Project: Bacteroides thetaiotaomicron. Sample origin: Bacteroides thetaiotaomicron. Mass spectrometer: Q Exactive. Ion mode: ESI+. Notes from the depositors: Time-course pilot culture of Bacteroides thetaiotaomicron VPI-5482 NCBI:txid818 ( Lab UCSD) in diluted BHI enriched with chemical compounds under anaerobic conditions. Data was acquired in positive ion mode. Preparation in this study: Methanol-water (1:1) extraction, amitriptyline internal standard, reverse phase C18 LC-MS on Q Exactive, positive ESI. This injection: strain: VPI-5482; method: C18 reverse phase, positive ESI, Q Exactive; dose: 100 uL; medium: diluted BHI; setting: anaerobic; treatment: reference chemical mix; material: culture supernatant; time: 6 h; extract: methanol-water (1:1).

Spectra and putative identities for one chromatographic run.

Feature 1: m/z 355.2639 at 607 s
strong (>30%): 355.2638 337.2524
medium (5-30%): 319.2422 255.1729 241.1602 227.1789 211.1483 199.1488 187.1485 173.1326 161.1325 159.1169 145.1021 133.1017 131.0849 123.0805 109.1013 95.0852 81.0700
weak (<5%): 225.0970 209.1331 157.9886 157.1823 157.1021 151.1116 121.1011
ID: Composition C24H35O2+; not identified further. Likely class: Steroids and steroid derivatives.
Peak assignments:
  355.2638 = precursor
  337.2524 = C24H33O+
  319.2422 = C24H31+
  227.1789 = C17H23+
  211.1483 = C16H19+
  209.1331 = C16H17+
  199.1488 = C15H19+
  187.1485 = C14H19+
  173.1326 = C13H17+
  161.1325 = C12H17+
  159.1169 = C12H15+
  157.1021 = C12H13+
  151.1116 = C10H15O+
  145.1021 = C11H13+
  133.1017 = C10H13+
  131.0849 = C10H11+
  123.0805 = C8H11O+
  121.1011 = C9H13+
  109.1013 = C8H13+
  95.0852 = C7H11+
  81.0700 = C6H9+

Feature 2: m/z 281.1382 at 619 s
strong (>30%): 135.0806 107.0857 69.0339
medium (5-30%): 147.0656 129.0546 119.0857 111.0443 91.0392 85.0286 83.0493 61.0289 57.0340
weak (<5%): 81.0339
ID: Composition C15H21O5+; not identified further.
Peak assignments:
  147.0656 = C6H11O4+
  135.0806 = C9H11O+
  129.0546 = C6H9O3+
  119.0857 = C9H11+
  111.0443 = C6H7O2+
  107.0857 = C8H11+
  91.0392 = C3H7O3+
  85.0286 = C4H5O2+
  83.0493 = C5H7O+
  81.0339 = C5H5O+
  69.0339 = C4H5O+
  61.0289 = C2H5O2+
  57.0340 = C3H5O+
Chance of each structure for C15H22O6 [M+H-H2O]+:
  Cc1ccc(C2OC(CO)C(O)C(C(O)CO)O2)cc1C 0.27
  Cc1ccc(C2OCC(O)C(C(O)C(O)CO)O2)cc1C 0.09
  Cc1ccc(C2OCC(O)C(C(O)C(O)CO)O2)c(C)c1 0.07
  something else 0.57

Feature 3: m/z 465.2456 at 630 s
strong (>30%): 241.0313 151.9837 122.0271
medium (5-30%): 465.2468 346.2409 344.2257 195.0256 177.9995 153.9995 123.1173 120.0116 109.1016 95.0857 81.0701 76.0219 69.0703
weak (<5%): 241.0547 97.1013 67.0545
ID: Likely formula C21H40N2O5S2 ([M+H]+, ion C21H41N2O5S2+). Likely class: Carboxylic acids and derivatives.
Peak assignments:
  465.2468 = precursor
  346.2409 = C18H36NO3S+
  344.2257 = C18H34NO3S+
  177.9995 = C5H8NO2S2+
  153.9995 = C3H8NO2S2+
  151.9837 = C3H6NO2S2+
  123.1173 = C9H15+
  122.0271 = C3H8NO2S+
  120.0116 = C3H6NO2S+
  109.1016 = C8H13+
  97.1013 = C7H13+
  95.0857 = C7H11+
  81.0701 = C6H9+
  76.0219 = C2H6NS+
  69.0703 = C5H9+
  67.0545 = C5H7+
Chance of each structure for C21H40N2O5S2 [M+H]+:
  CCCCCCCCCCCCCCC(=O)NC(CSSCC(N)C(=O)O)C(=O)O 0.45
  something else 0.55

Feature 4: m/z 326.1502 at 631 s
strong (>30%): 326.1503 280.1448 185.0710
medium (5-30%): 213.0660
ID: Likely formula C18H19N3O3 ([M+H]+, ion C18H20N3O3+).
Peak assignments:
  326.1503 = precursor
  280.1448 = C17H18N3O+
  213.0660 = C12H9N2O2+
  185.0710 = C11H9N2O+
Chance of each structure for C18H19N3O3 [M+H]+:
  CCC(C)C(NC(=O)c1cc2c(cn1)[nH]c1ccccc12)C(=O)O 0.05
  CC(C)CC(NC(=O)c1nccc2c1[nH]c1ccccc12)C(=O)O (in silico) 0.04
  CC(C)CC(NC(=O)c1cc2c(cn1)[nH]c1ccccc12)C(=O)O 0.03
  something else 0.88

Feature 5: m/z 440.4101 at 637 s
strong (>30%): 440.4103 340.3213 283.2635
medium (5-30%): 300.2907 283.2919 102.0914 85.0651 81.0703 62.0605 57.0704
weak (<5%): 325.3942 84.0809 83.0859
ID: Likely formula C27H53NO3 ([M+H]+, ion C27H54NO3+). Likely class: Fatty Acyls.
Peak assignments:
  440.4103 = precursor
  340.3213 = C21H42NO2+
  300.2907 = C18H38NO2+
  283.2635 = C18H35O2+
  102.0914 = C5H12NO+
  85.0651 = C5H9O+
  84.0809 = C5H10N+
  83.0859 = C6H11+
  81.0703 = C6H9+
  62.0605 = C2H8NO+
  57.0704 = C4H9+
Chance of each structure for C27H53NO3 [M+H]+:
  CCCCCCCCCCCCCCCC(=O)OCCN1C(C)(C)CC(O)CC1(C)C (in silico) 0.20
  something else 0.80

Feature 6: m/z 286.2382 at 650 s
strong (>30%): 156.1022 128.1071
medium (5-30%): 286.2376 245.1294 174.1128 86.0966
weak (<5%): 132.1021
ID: Likely formula C16H31NO3 ([M+H]+, ion C16H32NO3+). Likely class: Carboxylic acids and derivatives.
Peak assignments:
  286.2376 = precursor
  174.1128 = C8H16NO3+
  156.1022 = C8H14NO2+
  132.1021 = C6H14NO2+
  128.1071 = C7H14NO+
  86.0966 = C5H12N+
Chance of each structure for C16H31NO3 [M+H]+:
  Leu-C10:0, CCCCCCCCCC(=O)NC(CC(C)C)C(=O)O 0.40
  something else 0.60

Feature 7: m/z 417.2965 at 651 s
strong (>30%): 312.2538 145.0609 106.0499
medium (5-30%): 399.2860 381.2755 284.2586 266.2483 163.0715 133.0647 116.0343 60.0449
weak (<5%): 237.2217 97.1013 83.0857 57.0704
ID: Likely formula C21H40N2O6 ([M+H]+, ion C21H41N2O6+). Likely class: Carboxylic acids and derivatives.
Peak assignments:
  399.2860 = C21H39N2O5+
  381.2755 = C21H37N2O4+
  312.2538 = C18H34NO3+
  284.2586 = C17H34NO2+
  266.2483 = C17H32NO+
  237.2217 = C16H29O+
  163.0715 = C5H11N2O4+
  145.0609 = C5H9N2O3+
  133.0647 = C9H9O+
  116.0343 = C4H6NO3+
  106.0499 = C3H8NO3+
  97.1013 = C7H13+
  83.0857 = C6H11+
  60.0449 = C2H6NO+
  57.0704 = C4H9+
Chance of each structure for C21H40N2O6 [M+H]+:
  CCCCCCCCCCCCCC(O)CC(=O)NCC(=O)NC(CO)C(=O)O (in silico) 0.15
  CC(C)CCCCCCCCCCC(O)CC(=O)NCC(=O)NC(CO)C(=O)O (in silico) 0.06
  something else 0.79

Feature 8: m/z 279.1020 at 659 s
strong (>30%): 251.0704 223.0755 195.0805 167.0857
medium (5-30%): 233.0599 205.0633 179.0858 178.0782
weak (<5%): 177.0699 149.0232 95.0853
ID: Composition C18H15O3+; not identified further.
Peak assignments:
  251.0704 = C16H11O3+
  233.0599 = C16H9O2+
  223.0755 = C15H11O2+
  195.0805 = C14H11O+
  179.0858 = C14H11+
  177.0699 = C14H9+
  167.0857 = C13H11+
  149.0232 = C8H5O3+

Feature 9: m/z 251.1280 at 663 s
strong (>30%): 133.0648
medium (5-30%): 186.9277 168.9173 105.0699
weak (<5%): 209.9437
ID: Composition C14H19O4+; not identified further.
Peak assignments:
  133.0648 = C9H9O+
  105.0699 = C8H9+

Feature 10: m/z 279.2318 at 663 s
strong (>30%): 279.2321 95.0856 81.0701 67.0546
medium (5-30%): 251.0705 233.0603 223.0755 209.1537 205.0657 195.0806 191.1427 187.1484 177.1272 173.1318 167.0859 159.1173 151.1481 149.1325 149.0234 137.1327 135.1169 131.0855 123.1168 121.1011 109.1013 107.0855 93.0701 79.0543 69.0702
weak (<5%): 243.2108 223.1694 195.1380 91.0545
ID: Composition C18H31O2+; not identified further.
Peak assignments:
  279.2321 = precursor
  243.2108 = C18H27+
  223.1694 = C14H23O2+
  209.1537 = C13H21O2+
  195.1380 = C12H19O2+
  191.1427 = C13H19O+
  177.1272 = C12H17O+
  151.1481 = C11H19+
  149.1325 = C11H17+
  137.1327 = C10H17+
  135.1169 = C10H15+
  131.0855 = C10H11+
  123.1168 = C9H15+
  121.1011 = C9H13+
  109.1013 = C8H13+
  107.0855 = C8H11+
  95.0856 = C7H11+
  93.0701 = C7H9+
  91.0545 = C7H7+
  81.0701 = C6H9+
  79.0543 = C6H7+
  69.0702 = C5H9+
  67.0546 = C5H7+

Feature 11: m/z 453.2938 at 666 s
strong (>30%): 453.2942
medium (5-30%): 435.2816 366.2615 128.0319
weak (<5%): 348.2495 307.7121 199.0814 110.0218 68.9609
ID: Likely formula C22H42N2O6 ([M+Na]+, ion C22H42N2NaO6+). Likely class: Carboxylic acids and derivatives.
Peak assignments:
  453.2942 = precursor
  366.2615 = C19H37NNaO4+
  128.0319 = C3H7NNaO3+
  110.0218 = C3H5NNaO2+
Chance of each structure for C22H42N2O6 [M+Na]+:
  N-3-hydroxy-13-methyl-hexadecanoyl glycyl-serine, CC(C)CCCCCCCCCCCC(O)CC(=O)NCC(=O)NC(CO)C(=O)O 0.44
  CCCCCCCCCCCCCCC(O)CC(=O)NCC(=O)NC(CO)C(=O)O (in silico) 0.05
  something else 0.51

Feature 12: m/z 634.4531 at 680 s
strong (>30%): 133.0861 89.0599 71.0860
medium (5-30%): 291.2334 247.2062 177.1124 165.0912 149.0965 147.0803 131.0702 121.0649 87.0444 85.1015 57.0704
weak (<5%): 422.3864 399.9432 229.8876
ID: Putatively Nonoxynol-9 (C33H60O10, [M+NH4]+): CCCCCCCCCc1ccc(OCCOCCOCCOCCOCCOCCOCCOCCOCCO)cc1. Compound class: Benzenoids > Phenol ethers.
Peak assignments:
  247.2062 = C17H27O+
  177.1124 = C8H17O4+
  165.0912 = C10H13O2+
  149.0965 = C10H13O+
  147.0803 = C10H11O+
  133.0861 = C6H13O3+
  131.0702 = C6H11O3+
  121.0649 = C8H9O+
  89.0599 = C4H9O2+
  87.0444 = C4H7O2+
  85.1015 = C6H13+
  71.0860 = C5H11+
  57.0704 = C4H9+

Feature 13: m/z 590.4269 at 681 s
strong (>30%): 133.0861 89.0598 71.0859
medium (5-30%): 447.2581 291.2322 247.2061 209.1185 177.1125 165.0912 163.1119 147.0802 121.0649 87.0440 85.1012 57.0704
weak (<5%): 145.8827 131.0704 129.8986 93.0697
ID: Likely formula C31H56O9 ([M+NH4]+, ion C31H60NO9+). Likely class: Phenol ethers.
Peak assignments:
  447.2581 = C22H39O9+
  291.2322 = C19H31O2+
  247.2061 = C17H27O+
  165.0912 = C10H13O2+
  163.1119 = C11H15O+
  147.0802 = C10H11O+
  131.0704 = C6H11O3+
  121.0649 = C8H9O+
  93.0697 = C7H9+
  87.0440 = C4H7O2+
  85.1012 = C6H13+
  71.0859 = C5H11+
  57.0704 = C4H9+
Chance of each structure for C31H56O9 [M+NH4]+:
  CCCCCCCCCc1ccc(OCCOCCOCCOCCOCCOCCOCCOCCO)cc1 0.42
  CCCCCCC(C)(C)c1ccc(OCCOCCOCCOCCOCCOCCOCCOCCO)cc1 0.07
  CCC(C)CCC(CC)c1ccc(OCCOCCOCCOCCOCCOCCOCCOCCO)cc1 0.03
  something else 0.48

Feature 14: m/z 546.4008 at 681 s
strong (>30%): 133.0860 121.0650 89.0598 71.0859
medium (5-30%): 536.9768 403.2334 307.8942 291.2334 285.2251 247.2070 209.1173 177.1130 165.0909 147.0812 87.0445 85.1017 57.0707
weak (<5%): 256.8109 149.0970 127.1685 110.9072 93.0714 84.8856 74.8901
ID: Likely formula C29H52O8 ([M+NH4]+, ion C29H56NO8+). Likely class: Phenol ethers.
Peak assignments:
  403.2334 = C20H35O8+
  209.1173 = C12H17O3+
  165.0909 = C10H13O2+
  149.0970 = C10H13O+
  147.0812 = C10H11O+
  121.0650 = C8H9O+
  87.0445 = C4H7O2+
  85.1017 = C6H13+
  71.0859 = C5H11+
  57.0707 = C4H9+
Chance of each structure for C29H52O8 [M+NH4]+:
  CCCCCCCCCc1ccc(OCCOCCOCCOCCOCCOCCOCCO)cc1 0.49
  CCCCCCC(C)(C)c1ccc(OCCOCCOCCOCCOCCOCCOCCO)cc1 0.06
  CCC(C)CCC(CC)c1ccc(OCCOCCOCCOCCOCCOCCOCCO)cc1 0.05
  CC(C)CCCCCCc1ccc(OCCOCCOCCOCCOCCOCCOCCO)cc1 0.03
  something else 0.37

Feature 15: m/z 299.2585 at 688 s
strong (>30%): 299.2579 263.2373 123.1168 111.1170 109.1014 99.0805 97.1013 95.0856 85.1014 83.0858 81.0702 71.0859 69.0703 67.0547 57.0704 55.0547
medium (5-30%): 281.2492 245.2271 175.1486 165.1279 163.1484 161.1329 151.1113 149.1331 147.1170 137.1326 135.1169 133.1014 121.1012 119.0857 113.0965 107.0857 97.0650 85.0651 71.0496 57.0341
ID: Composition C18H35O3+; not identified further.
Peak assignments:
  299.2579 = precursor
  263.2373 = C18H31O+
  245.2271 = C18H29+
  163.1484 = C12H19+
  161.1329 = C12H17+
  151.1113 = C10H15O+
  149.1331 = C11H17+
  147.1170 = C11H15+
  137.1326 = C10H17+
  135.1169 = C10H15+
  133.1014 = C10H13+
  123.1168 = C9H15+
  121.1012 = C9H13+
  119.0857 = C9H11+
  113.0965 = C7H13O+
  111.1170 = C8H15+
  109.1014 = C8H13+
  107.0857 = C8H11+
  99.0805 = C6H11O+
  97.1013 = C7H13+
  97.0650 = C6H9O+
  95.0856 = C7H11+
  85.1014 = C6H13+
  85.0651 = C5H9O+
  83.0858 = C6H11+
  81.0702 = C6H9+
  71.0859 = C5H11+
  71.0496 = C4H7O+
  69.0703 = C5H9+
  67.0547 = C5H7+
  57.0704 = C4H9+
  57.0341 = C3H5O+
  55.0547 = C4H7+

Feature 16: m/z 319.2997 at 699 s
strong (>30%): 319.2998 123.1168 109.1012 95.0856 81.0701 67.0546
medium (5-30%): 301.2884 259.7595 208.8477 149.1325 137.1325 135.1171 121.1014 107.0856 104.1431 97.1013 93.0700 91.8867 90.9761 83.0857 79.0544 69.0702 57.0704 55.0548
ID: Composition C22H39O+; not identified further. Likely class: Fatty Acyls.
Peak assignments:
  319.2998 = precursor
  301.2884 = C22H37+
  149.1325 = C11H17+
  137.1325 = C10H17+
  135.1171 = C10H15+
  123.1168 = C9H15+
  121.1014 = C9H13+
  109.1012 = C8H13+
  107.0856 = C8H11+
  97.1013 = C7H13+
  95.0856 = C7H11+
  93.0700 = C7H9+
  83.0857 = C6H11+
  81.0701 = C6H9+
  79.0544 = C6H7+
  69.0702 = C5H9+
  67.0546 = C5H7+
  57.0704 = C4H9+
  55.0548 = C4H7+

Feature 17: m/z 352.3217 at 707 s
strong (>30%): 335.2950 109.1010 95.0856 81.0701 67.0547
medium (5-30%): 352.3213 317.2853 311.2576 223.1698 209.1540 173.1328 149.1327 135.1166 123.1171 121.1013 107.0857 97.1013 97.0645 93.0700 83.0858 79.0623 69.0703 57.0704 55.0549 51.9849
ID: Composition C22H42NO2+; not identified further.
Peak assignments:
  352.3213 = precursor
  335.2950 = C22H39O2+
  223.1698 = C14H23O2+
  209.1540 = C13H21O2+
  173.1328 = C13H17+
  149.1327 = C11H17+
  135.1166 = C10H15+
  123.1171 = C9H15+
  121.1013 = C9H13+
  109.1010 = C8H13+
  107.0857 = C8H11+
  97.1013 = C7H13+
  97.0645 = C6H9O+
  95.0856 = C7H11+
  93.0700 = C7H9+
  83.0858 = C6H11+
  81.0701 = C6H9+
  69.0703 = C5H9+
  67.0547 = C5H7+
  57.0704 = C4H9+
  55.0549 = C4H7+

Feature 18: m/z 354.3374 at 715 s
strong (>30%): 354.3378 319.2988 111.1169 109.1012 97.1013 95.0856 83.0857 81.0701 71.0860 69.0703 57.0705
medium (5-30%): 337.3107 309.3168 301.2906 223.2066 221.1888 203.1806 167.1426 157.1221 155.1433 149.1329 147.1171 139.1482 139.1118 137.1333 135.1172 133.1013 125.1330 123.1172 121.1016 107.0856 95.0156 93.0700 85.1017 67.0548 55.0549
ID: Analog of FA 22:1 amide; mass difference +15.9949, +O. That gives C22H43NO2 ([M+H]+). Likely change: an extra oxygen (hydroxylated or oxidized form). Treat the relationship as a lead only.
Peak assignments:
  354.3378 = precursor
  337.3107 = C22H41O2+
  319.2988 = C22H39O+
  167.1426 = C11H19O+
  149.1329 = C11H17+
  139.1118 = C9H15O+
  137.1333 = C10H17+
  135.1172 = C10H15+
  125.1330 = C9H17+
  123.1172 = C9H15+
  121.1016 = C9H13+
  111.1169 = C8H15+
  109.1012 = C8H13+
  107.0856 = C8H11+
  97.1013 = C7H13+
  95.0856 = C7H11+
  93.0700 = C7H9+
  85.1017 = C6H13+
  83.0857 = C6H11+
  81.0701 = C6H9+
  71.0860 = C5H11+
  69.0703 = C5H9+
  67.0548 = C5H7+
  57.0705 = C4H9+
  55.0549 = C4H7+

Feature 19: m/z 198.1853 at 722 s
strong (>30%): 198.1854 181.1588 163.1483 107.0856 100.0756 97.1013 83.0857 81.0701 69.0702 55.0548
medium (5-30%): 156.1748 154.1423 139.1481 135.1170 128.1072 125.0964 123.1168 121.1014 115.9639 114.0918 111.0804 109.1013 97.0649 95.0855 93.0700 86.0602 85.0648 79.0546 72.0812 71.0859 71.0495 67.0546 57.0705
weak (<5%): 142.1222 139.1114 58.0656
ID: Composition C12H24NO+; not identified further. Possibly formed in the source.
Peak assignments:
  198.1854 = precursor
  181.1588 = C12H21O+
  163.1483 = C12H19+
  156.1748 = C10H22N+
  142.1222 = C8H16NO+
  139.1481 = C10H19+
  139.1114 = C9H15O+
  135.1170 = C10H15+
  128.1072 = C7H14NO+
  125.0964 = C8H13O+
  123.1168 = C9H15+
  121.1014 = C9H13+
  114.0918 = C6H12NO+
  111.0804 = C7H11O+
  109.1013 = C8H13+
  107.0856 = C8H11+
  100.0756 = C5H10NO+
  97.1013 = C7H13+
  97.0649 = C6H9O+
  95.0855 = C7H11+
  93.0700 = C7H9+
  86.0602 = C4H8NO+
  85.0648 = C5H9O+
  83.0857 = C6H11+
  81.0701 = C6H9+
  79.0546 = C6H7+
  72.0812 = C4H10N+
  71.0859 = C5H11+
  71.0495 = C4H7O+
  69.0702 = C5H9+
  67.0546 = C5H7+
  58.0656 = C3H8N+
  57.0705 = C4H9+
  55.0548 = C4H7+

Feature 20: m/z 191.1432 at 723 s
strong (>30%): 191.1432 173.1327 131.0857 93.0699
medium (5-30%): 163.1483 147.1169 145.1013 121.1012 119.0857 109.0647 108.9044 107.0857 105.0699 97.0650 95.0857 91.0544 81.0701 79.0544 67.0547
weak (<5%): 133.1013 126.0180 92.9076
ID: Composition C13H19O+; not identified further.
Peak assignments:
  191.1432 = precursor
  173.1327 = C13H17+
  163.1483 = C12H19+
  147.1169 = C11H15+
  145.1013 = C11H13+
  133.1013 = C10H13+
  131.0857 = C10H11+
  121.1012 = C9H13+
  119.0857 = C9H11+
  109.0647 = C7H9O+
  107.0857 = C8H11+
  105.0699 = C8H9+
  97.0650 = C6H9O+
  95.0857 = C7H11+
  93.0699 = C7H9+
  91.0544 = C7H7+
  81.0701 = C6H9+
  79.0544 = C6H7+
  67.0547 = C5H7+

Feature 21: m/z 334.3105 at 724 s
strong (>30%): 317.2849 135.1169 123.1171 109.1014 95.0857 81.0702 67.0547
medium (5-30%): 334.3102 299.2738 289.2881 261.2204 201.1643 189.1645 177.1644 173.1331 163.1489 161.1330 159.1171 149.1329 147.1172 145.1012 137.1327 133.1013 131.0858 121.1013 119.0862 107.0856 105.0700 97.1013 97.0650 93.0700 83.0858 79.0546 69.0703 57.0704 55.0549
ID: Composition C22H40NO+; not identified further. Likely class: Fatty Acyls.
Peak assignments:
  334.3102 = precursor
  317.2849 = C22H37O+
  299.2738 = C22H35+
  189.1645 = C14H21+
  177.1644 = C13H21+
  173.1331 = C13H17+
  163.1489 = C12H19+
  161.1330 = C12H17+
  159.1171 = C12H15+
  149.1329 = C11H17+
  147.1172 = C11H15+
  145.1012 = C11H13+
  137.1327 = C10H17+
  135.1169 = C10H15+
  133.1013 = C10H13+
  131.0858 = C10H11+
  123.1171 = C9H15+
  121.1013 = C9H13+
  119.0862 = C9H11+
  109.1014 = C8H13+
  107.0856 = C8H11+
  105.0700 = C8H9+
  97.1013 = C7H13+
  97.0650 = C6H9O+
  95.0857 = C7H11+
  93.0700 = C7H9+
  83.0858 = C6H11+
  81.0702 = C6H9+
  79.0546 = C6H7+
  69.0703 = C5H9+
  67.0547 = C5H7+
  57.0704 = C4H9+
  55.0549 = C4H7+
